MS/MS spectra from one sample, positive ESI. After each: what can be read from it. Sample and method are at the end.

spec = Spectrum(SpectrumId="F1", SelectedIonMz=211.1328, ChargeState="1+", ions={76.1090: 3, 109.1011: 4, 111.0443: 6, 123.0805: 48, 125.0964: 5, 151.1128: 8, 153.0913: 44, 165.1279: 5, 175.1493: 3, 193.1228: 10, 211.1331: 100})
Ion formula C12H19O3+; adduct and structure open. (p = 1.00). Observed at 19.4 min. CE 30.
Fragment ions: 109.1011 C8H13+; 111.0443 C6H7O2+; 123.0805 C8H11O+ (C4H8O2 lost); 125.0964 C8H13O+ (C4H6O2 lost); 151.1128 C10H15O+ (C2H4O2 lost); 153.0913 C9H13O2+ (C3H6O lost); 165.1279 C11H17O+ (CH2O2 lost); 193.1228 C12H17O2+ (H2O lost); 211.1331 C12H19O3+ (precursor)

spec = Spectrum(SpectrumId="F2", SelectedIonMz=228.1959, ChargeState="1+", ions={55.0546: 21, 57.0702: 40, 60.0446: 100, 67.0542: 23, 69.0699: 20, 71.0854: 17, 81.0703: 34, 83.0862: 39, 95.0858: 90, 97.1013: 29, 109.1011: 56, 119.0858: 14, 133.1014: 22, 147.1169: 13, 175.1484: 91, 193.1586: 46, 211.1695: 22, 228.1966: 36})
Ion formula C13H26NO2+; adduct and structure open. (p = 1.00). Observed at 19.4 min. CE 30.
Fragment ions: 55.0546 C4H7+; 57.0702 C4H9+; 60.0446 C2H6NO+; 67.0542 C5H7+; 69.0699 C5H9+; 71.0854 C5H11+; 81.0703 C6H9+; 83.0862 C6H11+; 95.0858 C7H11+; 97.1013 C7H13+; 109.1011 C8H13+; 119.0858 C9H11+; 133.1014 C10H13+ (C3H13NO2 lost); 147.1169 C11H15+ (C2H11NO2 lost); 175.1484 C13H19+ (2 H2O + NH3 lost); 193.1586 C13H21O+ (H2O + NH3 lost); 211.1695 C13H23O2+ (NH3 lost); 228.1966 C13H26NO2+ (precursor)

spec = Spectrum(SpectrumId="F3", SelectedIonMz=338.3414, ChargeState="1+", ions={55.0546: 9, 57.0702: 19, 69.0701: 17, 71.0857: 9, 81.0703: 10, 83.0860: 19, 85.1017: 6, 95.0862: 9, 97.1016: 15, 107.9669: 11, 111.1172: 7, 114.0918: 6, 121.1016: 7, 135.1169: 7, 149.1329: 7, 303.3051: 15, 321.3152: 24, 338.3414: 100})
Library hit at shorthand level: FA 22:1 amide | C22H43NO | [M+H]+. Double-bond position and branching are not determined. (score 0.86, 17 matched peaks). Observed at 19.4 min. CE 30.
Fragment ions: 55.0546 C4H7+; 57.0702 C4H9+; 69.0701 C5H9+; 71.0857 C5H11+; 81.0703 C6H9+; 83.0860 C6H11+; 95.0862 C7H11+; 97.1016 C7H13+; 111.1172 C8H15+; 114.0918 C6H12NO+; 121.1016 C9H13+; 135.1169 C10H15+; 149.1329 C11H17+; 303.3051 C22H39+ (H2O + NH3 lost); 321.3152 C22H41O+ (NH3 lost); 338.3414 C22H44NO+ (precursor)

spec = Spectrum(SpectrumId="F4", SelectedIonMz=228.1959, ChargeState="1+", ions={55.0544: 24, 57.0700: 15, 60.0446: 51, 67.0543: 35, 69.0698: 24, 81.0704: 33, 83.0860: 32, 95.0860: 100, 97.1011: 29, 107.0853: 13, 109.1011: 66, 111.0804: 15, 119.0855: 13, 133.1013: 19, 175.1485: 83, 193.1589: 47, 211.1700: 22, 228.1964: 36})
Ion formula C13H26NO2+; adduct and structure open. (p = 1.00). Observed at 19.6 min. CE 30.
Fragment ions: 55.0544 C4H7+; 57.0700 C4H9+; 60.0446 C2H6NO+; 67.0543 C5H7+; 69.0698 C5H9+; 81.0704 C6H9+; 83.0860 C6H11+; 95.0860 C7H11+; 97.1011 C7H13+; 107.0853 C8H11+; 109.1011 C8H13+; 111.0804 C7H11O+; 119.0855 C9H11+; 133.1013 C10H13+ (C3H13NO2 lost); 175.1485 C13H19+ (2 H2O + NH3 lost); 193.1589 C13H21O+ (H2O + NH3 lost); 211.1700 C13H23O2+ (NH3 lost); 228.1964 C13H26NO2+ (precursor)

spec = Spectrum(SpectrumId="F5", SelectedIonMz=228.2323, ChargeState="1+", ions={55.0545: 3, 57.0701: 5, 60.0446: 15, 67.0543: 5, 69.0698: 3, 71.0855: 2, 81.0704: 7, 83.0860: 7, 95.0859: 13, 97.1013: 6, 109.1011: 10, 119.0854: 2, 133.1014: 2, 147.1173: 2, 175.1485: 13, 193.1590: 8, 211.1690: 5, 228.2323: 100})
Likely formula C14H29NO ([M+H]+, ion C14H30NO+). (p = 0.93). Observed at 19.5 min. CE 30.
Candidates for C14H29NO [M+H]+, with the chance of each: 2-aminotetradec-3-en-1-ol, CCCCCCCCCCC=CC(N)CO, p=0.27; none of these, p=0.73
Fragment ions: 55.0545 C4H7+; 57.0701 C4H9+; 60.0446 C2H6NO+; 67.0543 C5H7+; 69.0698 C5H9+; 71.0855 C5H11+; 81.0704 C6H9+; 83.0860 C6H11+; 95.0859 C7H11+; 97.1013 C7H13+; 109.1011 C8H13+; 228.2323 C14H30NO+ (precursor)

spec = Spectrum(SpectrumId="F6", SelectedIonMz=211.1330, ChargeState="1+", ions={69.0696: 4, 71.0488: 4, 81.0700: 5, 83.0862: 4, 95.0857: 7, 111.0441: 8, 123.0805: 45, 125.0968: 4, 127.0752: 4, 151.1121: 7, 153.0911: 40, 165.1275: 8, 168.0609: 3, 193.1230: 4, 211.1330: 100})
Ion formula C12H19O3+; adduct and structure open. (p = 1.00). Observed at 19.3 min. CE 30.
Fragment ions: 69.0696 C5H9+; 71.0488 C4H7O+; 81.0700 C6H9+; 83.0862 C6H11+; 95.0857 C7H11+; 111.0441 C6H7O2+; 123.0805 C8H11O+ (C4H8O2 lost); 125.0968 C8H13O+ (C4H6O2 lost); 127.0752 C7H11O2+ (C5H8O lost); 151.1121 C10H15O+ (C2H4O2 lost); 153.0911 C9H13O2+ (C3H6O lost); 165.1275 C11H17O+ (CH2O2 lost); 193.1230 C12H17O2+ (H2O lost); 211.1330 C12H19O3+ (precursor)

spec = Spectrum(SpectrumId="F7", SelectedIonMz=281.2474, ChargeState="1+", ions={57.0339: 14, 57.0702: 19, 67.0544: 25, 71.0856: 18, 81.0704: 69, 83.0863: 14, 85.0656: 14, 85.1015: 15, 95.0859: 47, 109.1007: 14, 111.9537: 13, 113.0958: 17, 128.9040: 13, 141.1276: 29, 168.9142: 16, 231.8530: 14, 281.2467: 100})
Ion formula C18H33O2+; adduct and structure open. (p = 0.99). Observed at 19.6 min. CE 30.
Fragment ions: 57.0339 C3H5O+; 57.0702 C4H9+; 67.0544 C5H7+; 71.0856 C5H11+; 81.0704 C6H9+; 83.0863 C6H11+; 85.0656 C5H9O+; 85.1015 C6H13+; 95.0859 C7H11+; 109.1007 C8H13+; 113.0958 C7H13O+; 141.1276 C9H17O+; 281.2467 C18H33O2+ (precursor)

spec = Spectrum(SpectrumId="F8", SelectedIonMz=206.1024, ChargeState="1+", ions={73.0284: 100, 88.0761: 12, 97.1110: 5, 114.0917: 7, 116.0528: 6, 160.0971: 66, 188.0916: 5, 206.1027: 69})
Likely formula C8H15NO5 ([M+H]+, ion C8H16NO5+). (p = 0.89). Observed at 19.6 min. CE 30.
Candidates for C8H15NO5 [M+H]+, with the chance of each: O=COCCN(CCO)CCOC=O (in silico), p=0.12; none of these, p=0.88
Fragment ions: 73.0284 C3H5O2+; 88.0761 C4H10NO+; 114.0917 C6H12NO+ (C2H4O4 lost); 160.0971 C7H14NO3+ (CH2O2 lost); 188.0916 C8H14NO4+ (H2O lost); 206.1027 C8H16NO5+ (precursor)

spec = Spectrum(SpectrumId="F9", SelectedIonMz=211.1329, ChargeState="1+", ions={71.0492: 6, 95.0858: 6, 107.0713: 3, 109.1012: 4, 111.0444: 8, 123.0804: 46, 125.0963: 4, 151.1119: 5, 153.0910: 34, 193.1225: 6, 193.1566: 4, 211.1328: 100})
Ion formula C12H19O3+; adduct and structure open. (p = 1.00). Observed at 19.5 min. CE 30.
Fragment ions: 71.0492 C4H7O+; 95.0858 C7H11+; 107.0713 C4H11O3+; 109.1012 C8H13+; 111.0444 C6H7O2+; 123.0804 C8H11O+ (C4H8O2 lost); 125.0963 C8H13O+ (C4H6O2 lost); 151.1119 C10H15O+ (C2H4O2 lost); 153.0910 C9H13O2+ (C3H6O lost); 193.1225 C12H17O2+ (H2O lost); 211.1328 C12H19O3+ (precursor)

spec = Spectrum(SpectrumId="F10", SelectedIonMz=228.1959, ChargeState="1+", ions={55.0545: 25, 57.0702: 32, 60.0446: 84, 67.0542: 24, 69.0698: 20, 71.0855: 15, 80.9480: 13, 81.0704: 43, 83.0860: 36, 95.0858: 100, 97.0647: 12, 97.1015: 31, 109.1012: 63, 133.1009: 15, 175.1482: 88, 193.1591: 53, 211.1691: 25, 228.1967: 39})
Ion formula C13H26NO2+; adduct and structure open. (p = 1.00). Observed at 19.6 min. CE 30.
Fragment ions: 55.0545 C4H7+; 57.0702 C4H9+; 60.0446 C2H6NO+; 67.0542 C5H7+; 69.0698 C5H9+; 71.0855 C5H11+; 81.0704 C6H9+; 83.0860 C6H11+; 95.0858 C7H11+; 97.0647 C6H9O+; 97.1015 C7H13+; 109.1012 C8H13+; 133.1009 C10H13+ (C3H13NO2 lost); 175.1482 C13H19+ (2 H2O + NH3 lost); 193.1591 C13H21O+ (H2O + NH3 lost); 211.1691 C13H23O2+ (NH3 lost); 228.1967 C13H26NO2+ (precursor)

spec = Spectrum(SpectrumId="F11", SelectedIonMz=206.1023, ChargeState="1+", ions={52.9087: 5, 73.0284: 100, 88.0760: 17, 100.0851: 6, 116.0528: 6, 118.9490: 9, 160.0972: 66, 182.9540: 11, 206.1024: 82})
Likely formula C8H15NO5 ([M+H]+, ion C8H16NO5+). Likely class: Carboxylic acids and derivatives. (p = 0.87). Observed at 19.4 min. CE 30.
Candidates for C8H15NO5 [M+H]+, with the chance of each: O=COCCN(CCO)CCOC=O (in silico), p=0.12; none of these, p=0.88
Fragment ions: 73.0284 C3H5O2+; 88.0760 C4H10NO+; 160.0972 C7H14NO3+ (CH2O2 lost); 206.1024 C8H16NO5+ (precursor)

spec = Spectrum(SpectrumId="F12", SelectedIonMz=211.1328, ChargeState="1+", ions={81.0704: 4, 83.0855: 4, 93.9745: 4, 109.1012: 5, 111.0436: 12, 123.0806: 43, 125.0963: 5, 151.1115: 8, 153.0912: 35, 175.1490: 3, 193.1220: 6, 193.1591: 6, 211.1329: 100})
Likely formula C12H18O3 ([M+H]+, ion C12H19O3+). (p = 0.79). Observed at 19.6 min. CE 30.
Fragment ions: 81.0704 C6H9+; 83.0855 C6H11+; 109.1012 C8H13+; 111.0436 C6H7O2+; 123.0806 C8H11O+ (C4H8O2 lost); 125.0963 C8H13O+ (C4H6O2 lost); 151.1115 C10H15O+ (C2H4O2 lost); 153.0912 C9H13O2+ (C3H6O lost); 193.1220 C12H17O2+ (H2O lost); 211.1329 C12H19O3+ (precursor)

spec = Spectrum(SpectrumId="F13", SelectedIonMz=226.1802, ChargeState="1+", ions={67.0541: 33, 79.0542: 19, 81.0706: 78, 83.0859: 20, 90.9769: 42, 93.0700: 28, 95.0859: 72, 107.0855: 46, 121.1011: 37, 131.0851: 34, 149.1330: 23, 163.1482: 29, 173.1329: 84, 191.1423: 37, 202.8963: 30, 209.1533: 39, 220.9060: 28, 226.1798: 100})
Ion formula C13H24NO2+; adduct and structure open. (p = 0.98). Observed at 19.7 min. CE 30.
Fragment ions: 67.0541 C5H7+; 79.0542 C6H7+; 81.0706 C6H9+; 83.0859 C6H11+; 93.0700 C7H9+; 95.0859 C7H11+; 107.0855 C8H11+; 121.1011 C9H13+; 131.0851 C10H11+ (C3H13NO2 lost); 149.1330 C11H17+ (C2H7NO2 lost); 163.1482 C12H19+ (CH5NO2 lost); 173.1329 C13H17+ (2 H2O + NH3 lost); 191.1423 C13H19O+ (H2O + NH3 lost); 209.1533 C13H21O2+ (NH3 lost); 226.1798 C13H24NO2+ (precursor)

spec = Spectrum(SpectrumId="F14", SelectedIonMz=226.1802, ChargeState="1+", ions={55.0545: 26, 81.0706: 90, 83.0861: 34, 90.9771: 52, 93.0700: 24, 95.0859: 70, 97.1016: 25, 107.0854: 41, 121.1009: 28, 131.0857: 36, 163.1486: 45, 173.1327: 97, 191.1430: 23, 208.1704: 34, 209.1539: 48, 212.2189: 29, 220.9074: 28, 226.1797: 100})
Ion formula C13H24NO2+; adduct and structure open. (p = 1.00). Observed at 19.4 min. CE 30.
Fragment ions: 55.0545 C4H7+; 81.0706 C6H9+; 83.0861 C6H11+; 93.0700 C7H9+; 95.0859 C7H11+; 97.1016 C7H13+; 107.0854 C8H11+; 121.1009 C9H13+; 131.0857 C10H11+ (C3H13NO2 lost); 163.1486 C12H19+ (CH5NO2 lost); 173.1327 C13H17+ (2 H2O + NH3 lost); 191.1430 C13H19O+ (H2O + NH3 lost); 208.1704 C13H22NO+ (H2O lost); 209.1539 C13H21O2+ (NH3 lost); 226.1797 C13H24NO2+ (precursor)

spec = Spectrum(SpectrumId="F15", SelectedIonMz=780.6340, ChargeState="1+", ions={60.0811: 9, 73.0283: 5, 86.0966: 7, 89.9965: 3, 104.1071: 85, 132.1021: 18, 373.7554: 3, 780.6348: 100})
Likely formula C46H86NO8 ([M]+, ion C46H86NO8+). (p = 0.90). Observed at 19.4 min. CE 30.
Fragment ions: 60.0811 C3H10N+; 73.0283 C3H5O2+; 86.0966 C5H12N+; 104.1071 C5H14NO+; 132.1021 C6H14NO2+; 780.6348 C46H86NO8+ (precursor)

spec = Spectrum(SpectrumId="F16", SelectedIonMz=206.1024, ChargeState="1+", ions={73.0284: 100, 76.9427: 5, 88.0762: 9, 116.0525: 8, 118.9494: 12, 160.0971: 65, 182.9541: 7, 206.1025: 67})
Likely formula C8H15NO5 ([M+H]+, ion C8H16NO5+). (p = 0.87). Observed at 19.5 min. CE 30.
Candidates for C8H15NO5 [M+H]+, with the chance of each: O=COCCN(CCO)CCOC=O (in silico), p=0.12; none of these, p=0.88
Fragment ions: 73.0284 C3H5O2+; 88.0762 C4H10NO+; 160.0971 C7H14NO3+ (CH2O2 lost); 206.1025 C8H16NO5+ (precursor)

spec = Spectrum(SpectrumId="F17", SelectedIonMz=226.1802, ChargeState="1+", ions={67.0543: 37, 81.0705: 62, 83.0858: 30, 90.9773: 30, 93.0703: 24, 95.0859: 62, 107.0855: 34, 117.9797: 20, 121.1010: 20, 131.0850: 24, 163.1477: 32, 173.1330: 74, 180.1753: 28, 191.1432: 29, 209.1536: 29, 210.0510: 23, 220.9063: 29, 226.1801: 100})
Ion formula C13H24NO2+; adduct and structure open. (p = 0.98). Observed at 19.6 min. CE 30.
Fragment ions: 67.0543 C5H7+; 81.0705 C6H9+; 83.0858 C6H11+; 93.0703 C7H9+; 95.0859 C7H11+; 107.0855 C8H11+; 121.1010 C9H13+; 131.0850 C10H11+ (C3H13NO2 lost); 163.1477 C12H19+ (CH5NO2 lost); 173.1330 C13H17+ (2 H2O + NH3 lost); 180.1753 C12H22N+ (CH2O2 lost); 191.1432 C13H19O+ (H2O + NH3 lost); 209.1536 C13H21O2+ (NH3 lost); 226.1801 C13H24NO2+ (precursor)

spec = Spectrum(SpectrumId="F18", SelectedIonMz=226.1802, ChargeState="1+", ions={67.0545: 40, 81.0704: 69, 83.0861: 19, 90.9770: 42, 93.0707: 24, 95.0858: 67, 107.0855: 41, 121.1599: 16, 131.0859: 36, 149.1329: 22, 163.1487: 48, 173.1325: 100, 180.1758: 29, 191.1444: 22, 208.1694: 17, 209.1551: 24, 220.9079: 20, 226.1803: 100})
Ion formula C13H24NO2+; adduct and structure open. (p = 0.98). Observed at 19.5 min. CE 30.
Fragment ions: 67.0545 C5H7+; 81.0704 C6H9+; 83.0861 C6H11+; 93.0707 C7H9+; 95.0858 C7H11+; 107.0855 C8H11+; 131.0859 C10H11+ (C3H13NO2 lost); 149.1329 C11H17+ (C2H7NO2 lost); 163.1487 C12H19+ (CH5NO2 lost); 173.1325 C13H17+ (2 H2O + NH3 lost); 180.1758 C12H22N+ (CH2O2 lost); 208.1694 C13H22NO+ (H2O lost); 226.1803 C13H24NO2+ (precursor)

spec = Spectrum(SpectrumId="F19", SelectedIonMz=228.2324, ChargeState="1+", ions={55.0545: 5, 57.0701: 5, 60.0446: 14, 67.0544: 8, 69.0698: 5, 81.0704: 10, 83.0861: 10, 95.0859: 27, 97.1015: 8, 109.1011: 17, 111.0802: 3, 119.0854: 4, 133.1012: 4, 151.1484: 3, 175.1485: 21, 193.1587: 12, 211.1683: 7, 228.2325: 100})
Likely formula C14H29NO ([M+H]+, ion C14H30NO+). (p = 0.95). Observed at 19.7 min. CE 30.
Candidates for C14H29NO [M+H]+, with the chance of each: 2-aminotetradec-3-en-1-ol, CCCCCCCCCCC=CC(N)CO, p=0.27; none of these, p=0.73
Fragment ions: 55.0545 C4H7+; 57.0701 C4H9+; 60.0446 C2H6NO+; 67.0544 C5H7+; 69.0698 C5H9+; 81.0704 C6H9+; 83.0861 C6H11+; 95.0859 C7H11+; 97.1015 C7H13+; 109.1011 C8H13+; 111.0802 C7H11O+; 151.1484 C11H19+ (C3H11NO lost); 228.2325 C14H30NO+ (precursor)

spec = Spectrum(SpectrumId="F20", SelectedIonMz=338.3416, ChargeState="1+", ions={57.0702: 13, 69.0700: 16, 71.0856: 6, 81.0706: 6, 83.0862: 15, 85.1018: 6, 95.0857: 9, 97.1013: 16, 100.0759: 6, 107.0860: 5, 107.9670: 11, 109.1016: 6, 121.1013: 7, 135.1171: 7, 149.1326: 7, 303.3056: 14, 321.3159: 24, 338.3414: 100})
Level 3: C22H43NO | [M+H]+ | FA 22:1 amide or isomer. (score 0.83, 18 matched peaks). Observed at 19.5 min. CE 30.
Fragment ions: 57.0702 C4H9+; 69.0700 C5H9+; 71.0856 C5H11+; 81.0706 C6H9+; 83.0862 C6H11+; 95.0857 C7H11+; 97.1013 C7H13+; 100.0759 C5H10NO+; 107.0860 C8H11+; 109.1016 C8H13+; 121.1013 C9H13+; 135.1171 C10H15+; 149.1326 C11H17+; 303.3056 C22H39+ (H2O + NH3 lost); 321.3159 C22H41O+ (NH3 lost); 338.3414 C22H44NO+ (precursor)

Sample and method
Instrument: Thermo Q Exactive Orbitrap
Run type: pooled QC
Sample: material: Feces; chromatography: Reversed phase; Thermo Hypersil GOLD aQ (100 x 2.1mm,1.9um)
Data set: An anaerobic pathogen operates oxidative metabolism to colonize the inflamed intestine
